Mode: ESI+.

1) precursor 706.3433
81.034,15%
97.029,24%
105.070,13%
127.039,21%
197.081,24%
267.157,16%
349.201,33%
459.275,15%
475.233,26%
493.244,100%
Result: Likely formula C36H48O13 ([M+NH4]+, ion C36H52NO13+). (p = 0.94). Collision energy 27.5.
Peak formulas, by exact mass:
- 493.244 = C26H37O9+
- 475.233 = C26H35O8+
- 459.275 = C27H39O6+
- 349.201 = C20H29O5+
- 197.081 = C10H13O4+
- 127.039 = C6H7O3+
- 105.070 = C8H9+
- 97.029 = C5H5O2+
- 81.034 = C5H5O+

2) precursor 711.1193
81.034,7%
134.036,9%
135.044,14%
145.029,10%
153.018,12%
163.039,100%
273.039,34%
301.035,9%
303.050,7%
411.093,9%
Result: Best ion formula, uncertain: C33H27O18+. (p = 0.59). Collision energy 27.5.
Peak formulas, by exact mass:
- 411.093 = C18H19O11+
- 303.050 = C15H11O7+
- 301.035 = C15H9O7+
- 273.039 = C14H9O6+
- 163.039 = C9H7O3+
- 153.018 = C7H5O4+
- 145.029 = C9H5O2+
- 135.044 = C8H7O2+
- 81.034 = C5H5O+

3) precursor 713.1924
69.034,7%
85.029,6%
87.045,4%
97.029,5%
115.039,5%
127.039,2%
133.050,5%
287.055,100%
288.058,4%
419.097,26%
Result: Likely formula C31H36O19 ([M+H]+, ion C31H37O19+). Likely class: Flavonoids. (p = 0.95). Collision energy 27.5.
Peak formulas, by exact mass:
- 419.097 = C20H19O10+
- 287.055 = C15H11O6+
- 133.050 = C5H9O4+
- 115.039 = C5H7O3+
- 97.029 = C5H5O2+
- 87.045 = C4H7O2+
- 85.029 = C4H5O2+
- 69.034 = C4H5O+

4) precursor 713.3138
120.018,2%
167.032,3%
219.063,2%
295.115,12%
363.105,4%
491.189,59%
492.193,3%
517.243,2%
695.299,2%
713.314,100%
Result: Likely formula C36H50O13 ([M+Na]+, ion C36H50NaO13+). (p = 0.91). Collision energy 27.5.
Peak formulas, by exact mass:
- 713.314 = precursor
- 491.189 = C23H32NaO10+
- 363.105 = C16H20NaO8+
- 295.115 = C13H20NaO6+
- 167.032 = C6H8NaO4+

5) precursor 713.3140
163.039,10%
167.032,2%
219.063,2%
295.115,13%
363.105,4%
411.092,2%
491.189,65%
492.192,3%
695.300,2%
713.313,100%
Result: Likely formula C36H50O13 ([M+Na]+, ion C36H50NaO13+). (p = 0.90). Collision energy 27.5.
Peak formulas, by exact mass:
- 713.313 = precursor
- 491.189 = C23H32NaO10+
- 363.105 = C16H20NaO8+
- 295.115 = C13H20NaO6+
- 163.039 = C9H7O3+

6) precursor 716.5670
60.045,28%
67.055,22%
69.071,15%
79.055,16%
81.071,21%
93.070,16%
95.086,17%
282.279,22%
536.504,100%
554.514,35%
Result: Ion formula C40H78NO9+; adduct and structure open. Likely class: Sphingolipids. (p = 0.99). Collision energy 27.5.
Peak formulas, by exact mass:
- 554.514 = C34H68NO4+
- 536.504 = C34H66NO3+
- 282.279 = C18H36NO+
- 95.086 = C7H11+
- 93.070 = C7H9+
- 81.071 = C6H9+
- 79.055 = C6H7+
- 69.071 = C5H9+
- 67.055 = C5H7+
- 60.045 = C2H6NO+

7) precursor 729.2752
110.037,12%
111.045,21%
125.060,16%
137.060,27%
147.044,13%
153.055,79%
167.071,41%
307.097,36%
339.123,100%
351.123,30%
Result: Ion formula C37H45O15+; adduct and structure open. (p = 0.92). Collision energy 27.5.
Peak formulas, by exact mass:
- 351.123 = C21H19O5+
- 339.123 = C20H19O5+
- 307.097 = C19H15O4+
- 167.071 = C9H11O3+
- 153.055 = C8H9O3+
- 147.044 = C9H7O2+
- 137.060 = C8H9O2+
- 125.060 = C7H9O2+
- 111.045 = C6H7O2+
- 110.037 = C6H6O2+•

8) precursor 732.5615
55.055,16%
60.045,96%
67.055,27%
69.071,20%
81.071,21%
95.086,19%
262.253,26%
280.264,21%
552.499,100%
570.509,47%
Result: Likely formula C40H77NO10 ([M+H]+, ion C40H78NO10+). Likely class: Sphingolipids. (p = 0.95). Collision energy 27.5.
Peak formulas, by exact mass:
- 570.509 = C34H68NO5+
- 552.499 = C34H66NO4+
- 280.264 = C18H34NO+
- 262.253 = C18H32N+
- 95.086 = C7H11+
- 81.071 = C6H9+
- 69.071 = C5H9+
- 67.055 = C5H7+
- 60.045 = C2H6NO+
- 55.055 = C4H7+

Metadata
Source given for the study: Solidago canadensis
Instrument: Q Exactive
Title: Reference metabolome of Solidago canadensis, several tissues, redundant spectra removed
